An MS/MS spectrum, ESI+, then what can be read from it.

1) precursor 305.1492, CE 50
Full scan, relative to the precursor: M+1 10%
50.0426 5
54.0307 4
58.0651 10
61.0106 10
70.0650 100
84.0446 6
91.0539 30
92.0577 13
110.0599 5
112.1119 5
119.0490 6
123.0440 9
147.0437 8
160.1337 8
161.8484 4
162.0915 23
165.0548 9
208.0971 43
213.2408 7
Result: Formula only (level 4): C16H20N2O4, [M+H]+. Eluted at 205 s.
Fragment ions: 58.0651 = C3H8N+; 70.0650 = C4H8N+; 84.0446 = C4H6NO+; 91.0539 = C7H7+; 110.0599 = C6H8NO+; 112.1119 = C7H14N+; 119.0490 = C8H7O+; 123.0440 = C7H7O2+; 147.0437 = C9H7O2+; 162.0915 = C10H12NO+; 165.0548 = C9H9O3+; 208.0971 = C11H14NO3+ (loss of C5H7NO)

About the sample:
MS platform: Thermo Orbitrap Exploris 240
Run type: pooled QC
Sample: material: Bacterial cells
Dataset: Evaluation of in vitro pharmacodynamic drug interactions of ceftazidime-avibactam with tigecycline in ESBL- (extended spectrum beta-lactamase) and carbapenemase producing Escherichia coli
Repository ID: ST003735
